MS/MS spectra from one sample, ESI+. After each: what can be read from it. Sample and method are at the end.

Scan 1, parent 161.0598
{"ions": [[161.060,90,"precursor"],[134.068,4],[133.065,100,"C9H9O+ (loss of CO)"],[118.041,40,"C8H6O+•"],[105.070,9,"C8H9+ (loss of C2O2)"],[105.034,3],[103.054,12,"C8H7+ (loss of C2H2O2)"],[79.054,6,"C6H7+ (loss of C4H2O2)"]]}
Annotation: Putatively 4-Methoxycinnamic acid (C10H10O3, [M+H-H2O]+): COc1ccc(C=CC(=O)O)cc1. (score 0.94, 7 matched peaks). Retention time: 2.8 min.

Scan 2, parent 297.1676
{"ions": [[297.167,100,"precursor"],[279.210,7],[279.158,8,"C14H24NaO4+ (loss of H2O)"],[219.022,6],[215.143,8],[205.006,8],[165.091,9],[159.117,8,"C12H15+"],[138.091,7],[107.086,7,"C8H11+"],[105.070,7,"C8H9+"],[93.070,7,"C7H9+"],[85.029,11,"C4H5O2+"],[81.070,10,"C6H9+"]]}
Annotation: C14H26NaO5+; most likely C14H26O5 as [M+Na]+. No structure assigned. Another ion of the same compound would help confirm this. Retention time: 2.9 min.

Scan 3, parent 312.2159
{"ions": [[312.216,31,"precursor"],[295.209,7],[295.096,5],[294.206,100,"C17H28NO3+ (loss of H2O)"],[276.195,22,"C17H26NO2+ (loss of 2 H2O)"],[248.201,10,"C16H26NO+ (loss of CH2O2 + H2O)"],[131.085,4,"C10H11+"],[124.076,6,"C7H10NO+"],[123.080,7,"C8H11O+"],[93.070,6,"C7H9+"],[85.029,33,"C4H5O2+"],[81.070,6,"C6H9+"],[74.060,8,"C3H8NO+"],[60.081,6,"C3H10N+"]]}
Annotation: Ion formula C17H30NO4+; adduct and structure open. Retention time: 2.9 min.

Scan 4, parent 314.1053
{"ions": [[272.095,15,"C12H18NO4S+ (loss of C2H2O)"],[255.068,31,"C12H15O4S+ (loss of C2H5NO)"],[237.058,10,"C12H13O3S+ (loss of C2H7NO2)"],[209.063,58,"C11H13O2S+"],[183.047,49,"C9H11O2S+"],[177.037,100,"C10H9OS+"],[171.047,9,"C8H11O2S+"],[162.022,60,"C5H8NO3S+"],[137.060,56,"C8H9O2+"],[130.050,64,"C5H8NO3+"],[88.039,19,"C3H6NO2+"],[85.029,22,"C4H5O2+"],[84.045,18,"C4H6NO+"],[60.045,7,"C2H6NO+"]]}
Annotation: C14H20NO5S+; most likely C14H19NO5S as [M+H]+. No structure assigned. Retention time: 3.0 min.

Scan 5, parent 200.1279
{"ions": [[200.128,32,"precursor"],[154.123,7,"C9H16NO+ (loss of CH2O2)"],[125.096,55,"C8H13O+ (loss of C2H5NO2)"],[107.086,10,"C8H11+ (loss of C2H7NO3)"],[101.023,21],[97.101,81,"C7H13+"],[95.086,7,"C7H11+"],[83.086,26,"C6H11+"],[81.070,11,"C6H9+"],[76.040,100,"C2H6NO2+"],[69.070,9,"C5H9+"],[69.034,6,"C4H5O+"],[67.055,12,"C5H7+"],[55.055,42,"C4H7+"]]}
Annotation: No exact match. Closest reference: 3-hydroxylauroyl glycine, CCCCCCCCCC(O)CC(=O)NCC(=O)O ([M+H-H2O]+ 256.1907), shifted by -56.0626 (-C4H8). That gives C10H18NO3+. The scaffold is a hypothesis. Retention time: 3.0 min.

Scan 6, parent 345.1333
{"ions": [[327.123,55,"C19H19O5+ (loss of H2O)"],[309.111,12,"C19H17O4+ (loss of 2 H2O)"],[295.096,9,"C18H15O4+ (loss of CH6O2)"],[286.115,8],[285.112,100,"C17H17O4+ (loss of C2H4O2)"],[277.085,8,"C18H13O3+ (loss of CH8O3)"],[267.101,13,"C17H15O3+ (loss of C2H6O3)"],[253.086,38,"C16H13O3+ (loss of C3H8O3)"],[225.091,15,"C15H13O2+"],[221.060,13],[203.070,15,"C12H11O3+"],[161.060,17,"C10H9O2+"],[137.060,18,"C8H9O2+"],[85.029,10,"C4H5O2+"]]}
Annotation: C19H21O6+; most likely C19H20O6 as [M+H]+. No structure assigned. Retention time: 3.1 min.

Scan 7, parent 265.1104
{"ions": [[247.133,4],[223.097,29],[205.086,12],[165.055,100,"C9H9O3+"],[163.075,5,"C10H11O2+"],[151.075,41,"C9H11O2+"],[150.100,3],[147.076,8],[136.076,11],[130.050,70],[129.066,9],[91.054,12,"C7H7+"],[84.045,14],[83.061,3]]}
Annotation: Ion formula C11H21O5S+; adduct and structure open. Another ion of the same compound would help confirm this. Retention time: 3.1 min.

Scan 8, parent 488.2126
{"ions": [[278.146,6],[277.143,100,"C16H21O4+"],[259.133,44,"C16H19O3+"],[241.122,12,"C16H17O2+"],[231.138,39,"C15H19O2+"],[217.123,4,"C14H17O2+"],[215.107,6,"C14H15O2+"],[203.107,3],[189.091,4],[180.102,3],[165.091,7,"C10H13O2+"]]}
Annotation: C22H34NO11+; most likely C22H30O11 as [M+NH4]+. No structure assigned. Retention time: 3.2 min.

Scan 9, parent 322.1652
{"ions": [[322.167,8,"precursor"],[259.130,12],[258.148,7,"C16H20NO2+ (loss of CH2O2 + H2O)"],[247.133,20,"C15H19O3+ (loss of C2H5NO2)"],[229.122,8,"C15H17O2+ (loss of C2H7NO3)"],[184.097,5,"C9H14NO3+"],[172.097,5,"C8H14NO3+"],[166.086,7,"C9H12NO2+"],[161.096,6,"C11H13O+"],[151.075,100,"C9H11O2+"],[123.117,5,"C9H15+"],[120.081,28,"C8H10N+"],[85.029,22,"C4H5O2+"],[81.070,8,"C6H9+"]]}
Annotation: C17H24NO5+; most likely C17H23NO5 as [M+H]+. No structure assigned. Retention time: 3.2 min.
Structure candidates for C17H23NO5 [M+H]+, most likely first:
Cc1c(O)cc2c(c1C)OC(C)(CCC(=O)NCC(=O)O)CC2 (in silico): 0.18
other: 0.82

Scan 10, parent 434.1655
{"ions": [[417.210,6],[313.216,28],[295.205,5],[271.205,4],[241.107,22,"C12H17O5+"],[224.100,5],[223.168,4],[223.097,90,"C12H15O4+"],[182.089,4],[181.086,100,"C10H13O3+"],[122.027,7],[109.065,3],[97.065,4]]}
Annotation: C18H28NO11+; most likely C18H24O11 as [M+NH4]+. No structure assigned. Retention time: 3.2 min.

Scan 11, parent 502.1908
{"ions": [[309.133,6,"C16H21O6+"],[273.220,8,"C19H29O+"],[272.209,13],[271.205,7,"C19H27O+"],[255.211,13,"C19H27+"],[254.198,8],[167.034,7,"C8H7O4+"],[161.117,11,"C8H17O3+"],[149.023,25,"C8H5O3+"],[143.107,100,"C8H15O2+"],[141.018,8,"C6H5O4+"],[125.096,58,"C8H13O+"],[97.101,25,"C7H13+"],[83.086,7,"C6H11+"]]}
Annotation: C22H32NO12+; most likely C22H28O12 as [M+NH4]+. No structure assigned. Likely class: Organooxygen compounds. Retention time: 3.3 min.

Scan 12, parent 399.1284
{"ions": [[381.118,6,"C18H21O9+ (loss of H2O)"],[339.107,11,"C16H19O8+ (loss of C2H4O2)"],[241.107,6,"C12H17O5+"],[223.169,7],[223.130,4],[223.097,25,"C12H15O4+"],[181.086,100,"C10H13O3+"],[149.133,7,"C11H17+"],[141.018,10,"C6H5O4+"],[109.101,5,"C8H13+"],[107.086,6,"C8H11+"],[95.086,4,"C7H11+"],[85.029,15,"C4H5O2+"],[83.086,9,"C6H11+"]]}
Annotation: Ion formula C18H23O10+; adduct and structure open. Retention time: 3.3 min.

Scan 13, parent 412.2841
{"ions": [[412.285,79,"precursor"],[337.252,100,"C24H33O+ (loss of C2H5NO2)"],[319.242,78,"C24H31+ (loss of C2H7NO3)"],[237.185,61],[227.143,55,"C16H19O+"],[209.133,79,"C16H17+"],[199.148,38,"C15H19+"],[177.127,31,"C12H17O+"],[159.117,38,"C12H15+"],[158.081,31,"C7H12NO3+"],[145.101,34,"C11H13+"],[121.101,31,"C9H13+"],[95.086,49,"C7H11+"],[76.040,78,"C2H6NO2+"]]}
Annotation: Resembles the [M+H-2H2O]+ spectrum of glycodeoxycholic acid (CC(CCC(=O)NCC(=O)O)C1CCC2C3CCC4CC(O)CCC4(C)C3CC(O)C12C, m/z 414.3003); the precursor differs by -H2. That gives C26H38NO3+. Treat the relationship as a lead only. Retention time: 3.5 min.

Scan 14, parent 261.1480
{"ions": [[261.149,74,"precursor"],[243.138,44,"C16H19O2+ (loss of H2O)"],[225.128,14,"C16H17O+ (loss of 2 H2O)"],[215.143,27,"C15H19O+ (loss of CH2O2)"],[201.127,18,"C14H17O+ (loss of C2H4O2)"],[199.111,10,"C14H15O+ (loss of C2H6O2)"],[197.132,7,"C15H17+ (loss of CH2O2 + H2O)"],[173.133,6,"C13H17+ (loss of C3H4O3)"],[173.096,8,"C12H13O+ (loss of C4H8O2)"],[161.096,9,"C11H13O+"],[147.080,100,"C10H11O+"],[135.080,27,"C9H11O+"],[119.086,27,"C9H11+"],[99.044,9,"C5H7O2+"]]}
Annotation: Ion formula C16H21O3+; adduct and structure open. Retention time: 3.5 min.

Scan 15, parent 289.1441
{"ions": [[289.143,91,"precursor"],[247.181,13],[195.102,13,"C11H15O3+ (loss of C6H6O)"],[188.071,18],[167.070,69,"C9H11O3+"],[163.076,7,"C10H11O2+"],[155.070,25,"C8H11O3+"],[135.080,28,"C9H11O+"],[122.096,10],[109.101,8,"C8H13+"],[107.049,100,"C7H7O+"],[95.086,11,"C7H11+"],[81.070,13,"C6H9+"],[69.070,10,"C5H9+"]]}
Annotation: C17H21O4+; most likely C17H20O4 as [M+H]+. No structure assigned. Retention time: 3.5 min.
Structure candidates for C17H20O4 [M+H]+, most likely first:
COc1cc(O)c(CCCc2ccc(O)cc2)c(OC)c1 (in silico): 0.10
COc1cc(O)cc(OC)c1CCCc1ccc(O)cc1 (in silico): 0.04
other: 0.86

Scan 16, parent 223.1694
{"ions": [[223.169,38,"precursor"],[205.159,18,"C14H21O+ (loss of H2O)"],[187.148,23,"C14H19+ (loss of 2 H2O)"],[163.148,30,"C12H19+ (loss of C2H4O2)"],[149.096,15,"C10H13O+ (loss of C4H10O)"],[123.117,16,"C9H15+"],[121.101,45,"C9H13+"],[109.101,73,"C8H13+"],[107.086,33,"C8H11+"],[95.086,100,"C7H11+"],[93.070,30,"C7H9+"],[81.070,58,"C6H9+"],[79.054,14,"C6H7+"],[67.055,50,"C5H7+"]]}
Annotation: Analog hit: FA 18:3 | [M+H]+ | delta -56.0626 | -C4H8. Likely C14H22O2, observed as [M+H]+. Probably C4H8 fewer (shorter chain); the site is not known. The link is tentative. Retention time: 3.6 min.

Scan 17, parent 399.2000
{"ions": [[363.180,71,"C20H27O6+ (loss of 2 H2O)"],[157.101,56,"C12H13+"],[145.101,70,"C11H13+"],[133.101,76,"C10H13+"],[131.085,65,"C10H11+"],[121.101,59,"C9H13+"],[119.086,73,"C9H11+"],[107.086,70,"C8H11+"],[105.070,54,"C8H9+"],[95.086,72,"C7H11+"],[93.070,66,"C7H9+"],[85.029,58],[81.070,100,"C6H9+"],[67.055,64,"C5H7+"]]}
Annotation: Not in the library, but it fragments like Verrucarol (CC1=CC2OC3CC(O)C(C)(C2(CO)CC1)C31CO1) offset by +132.0423 = +C5H8O4. That gives C20H30O8 ([M+H]+). Treat the relationship as a lead only. Retention time: 3.6 min.

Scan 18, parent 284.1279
{"ions": [[265.107,5],[238.122,6,"C16H16NO+ (loss of CH2O2)"],[237.112,5],[224.201,8],[219.102,6],[205.086,4],[191.107,4],[166.086,45,"C9H12NO2+"],[120.081,100,"C8H10N+"],[95.085,4],[93.070,4,"C7H9+"],[91.054,23,"C7H7+"],[85.029,5],[81.070,4]]}
Annotation: [M+H]+ of C17H17NO3; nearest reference O=C(Cc1ccccc1)NC(Cc1ccccc1)C(=O)O, or a close isomer. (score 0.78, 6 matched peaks). Retention time: 3.8 min.

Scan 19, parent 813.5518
{"ions": [[389.269,30,"C24H37O4+"],[371.258,39,"C24H35O3+"],[354.251,9],[353.248,100,"C24H33O2+"],[335.237,43,"C24H31O+"],[317.226,17,"C24H29+"],[297.184,6,"C20H25O2+"],[285.184,5,"C19H25O2+"],[271.169,25,"C18H23O2+"],[253.159,14,"C18H21O+"],[245.154,13,"C16H21O2+"],[235.148,12,"C18H19+"],[227.143,7,"C16H19O+"],[209.133,6,"C16H17+"]]}
Annotation: Ion formula C48H77O10+; adduct and structure open. Likely class: Steroids and steroid derivatives. Retention time: 4.0 min.

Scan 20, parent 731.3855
{"ions": [[358.282,11],[357.279,100,"C24H37O2+"],[339.269,14,"C24H35O+"],[215.180,9,"C16H23+"],[195.138,6,"C12H19O2+"],[175.148,6,"C13H19+"],[163.060,6,"C6H11O5+"],[161.133,6,"C12H17+"],[149.132,6,"C11H17+"],[141.018,7,"C6H5O4+"],[135.117,6,"C10H15+"],[127.039,6,"C6H7O3+"],[91.039,6,"C3H7O3+"],[85.029,6,"C4H5O2+"]]}
Annotation: Ion formula C36H59O15+; adduct and structure open. Retention time: 4.0 min.

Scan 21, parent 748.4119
{"ions": [[375.289,5,"C24H39O3+"],[358.282,13],[357.279,100,"C24H37O2+"],[339.269,11,"C24H35O+"],[321.257,5,"C24H33+"],[215.179,6,"C16H23+"],[163.061,9,"C6H11O5+"],[145.050,9,"C6H9O4+"],[141.018,7,"C6H5O4+"],[135.117,5,"C10H15+"],[127.039,6,"C6H7O3+"],[97.029,5,"C5H5O2+"],[91.039,9,"C3H7O3+"],[85.029,7,"C4H5O2+"]]}
Annotation: C36H62NO15+; most likely C36H58O15 as [M+NH4]+. No structure assigned. Likely class: Steroids and steroid derivatives. Retention time: 4.0 min.

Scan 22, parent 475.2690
{"ions": [[300.240,10],[299.236,100,"C21H31O+"],[281.226,38,"C21H29+"],[257.226,16,"C19H29+"],[255.211,7],[217.159,7,"C15H21O+"],[189.127,7,"C13H17O+"],[163.112,12,"C11H15O+"],[161.133,9,"C12H17+"],[149.133,7,"C11H17+"],[147.117,10,"C11H15+"],[135.117,10,"C10H15+"],[111.080,10],[95.086,7]]}
Annotation: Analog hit: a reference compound | CC(CCC(=O)O)C1CCC2C3CCC4CC(OC5OC(C(=O)O)C(O)C(O)C5O)CCC4(C)C3CC(O)C12C | [M+H-2H2O]+ | delta -58.0419 | -C3H6O. That gives C27H39O7+. The link is tentative. Retention time: 4.0 min.

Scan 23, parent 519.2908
{"ions": [[519.294,46,"precursor"],[343.224,7,"C20H32NaO3+"],[343.189,5,"C19H28NaO4+"],[285.257,6],[217.032,13,"C6H10NaO7+"],[199.021,100,"C6H8NaO6+"],[181.011,5,"C6H6NaO5+"],[163.001,18,"C6H4NaO4+"],[149.133,6,"C11H17+"],[135.117,5,"C10H15+"],[121.101,5,"C9H13+"],[109.101,5,"C8H13+"],[95.086,7,"C7H11+"],[81.070,6,"C6H9+"]]}
Annotation: Ion formula C27H44NaO8+; adduct and structure open. Retention time: 4.2 min.

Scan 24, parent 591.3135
{"ions": [[591.314,24,"precursor"],[433.292,7,"C24H42NaO5+"],[416.285,9],[415.282,100,"C24H40NaO4+"],[217.032,6,"C6H10NaO7+"],[199.021,39,"C6H8NaO6+"],[181.011,5,"C6H6NaO5+"],[163.000,7,"C6H4NaO4+"]]}
Annotation: C30H48NaO10+; most likely C30H48O10 as [M+Na]+. No structure assigned. Likely class: Steroids and steroid derivatives. Retention time: 4.2 min.
Structure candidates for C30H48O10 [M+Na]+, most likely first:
chenodeoxycholoyl-24-O-(beta-glucuronate), CC(CCC(=O)OC1OC(C(=O)O)C(O)C(O)C1O)C1CCC2C3C(O)CC4CC(O)CCC4(C)C3CCC12C: 0.18
hyodeoxycholate 6-O-(beta-glucuronate), CC(CCC(=O)O)C1CCC2C3CC(OC4OC(C(=O)O)C(O)C(O)C4O)C4CC(O)CCC4(C)C3CCC12C: 0.10
CC(CCC(=O)O)C1CCC2C3C(O)CC4CC(OC5OC(C(=O)O)C(O)C(O)C5O)CCC4(C)C3CCC12C: 0.07
deoxycholoyl-24-O-(beta-glucuronate), CC(CCC(=O)OC1OC(C(=O)O)C(O)C(O)C1O)C1CCC2C3CCC4CC(O)CCC4(C)C3CC(O)C12C: 0.07
other: 0.58

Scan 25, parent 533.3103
{"ions": [[357.279,100,"C24H37O2+"],[339.268,26,"C24H35O+"],[321.258,17,"C24H33+"],[247.169,12,"C16H23O2+"],[215.180,15,"C16H23+"],[201.164,16,"C15H21+"],[175.148,13,"C13H19+"],[161.133,18,"C12H17+"],[149.133,12,"C11H17+"],[147.117,12,"C11H15+"],[135.117,16,"C10H15+"],[95.086,15,"C7H11+"],[85.029,36,"C4H5O2+"],[81.070,13,"C6H9+"]]}
Annotation: Ion formula C30H45O8+; adduct and structure open. Retention time: 4.2 min.

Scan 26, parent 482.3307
{"ions": [[464.323,13],[446.309,46,"C27H44NO2S+ (loss of 2 H2O)"],[400.323,17],[382.311,52,"C26H40NO+"],[339.268,21,"C24H35O+"],[321.257,18,"C24H33+"],[307.188,14],[162.112,24,"C7H16NO3+"],[109.101,7,"C8H13+"],[108.048,100,"C3H10NOS+"],[107.086,7,"C8H11+"],[98.060,15,"C5H8NO+"],[95.086,11,"C7H11+"],[81.070,10,"C6H9+"]]}
Annotation: C27H48NO4S+; most likely C27H47NO4S as [M+H]+. No structure assigned. Retention time: 4.3 min.
Structure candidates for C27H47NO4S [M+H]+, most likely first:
CC(CCC(=O)NCCS(C)=O)C1CCC2C3C(O)CC4CC(O)CCC4(C)C3CCC12C: 0.16
CC(CCC(=O)NCCS(C)=O)C1CCC2C3CCC4CC(O)CCC4(C)C3CC(O)C12C: 0.15
CC(CCC(=O)NCCS(C)=O)C1CCC2C3CC(O)C4CC(O)CCC4(C)C3CCC12C (in silico): 0.03
other: 0.66

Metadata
Sample origin: Homo sapiens
Mass spectrometer: Q Exactive
Material: urine
Method: C18 positive ESI, Q Exactive
Extract: methanol
Clinical group: healthy
Project: Amerindians UrbanizationGradient
Tags: feces, urine, skin, urban
Repository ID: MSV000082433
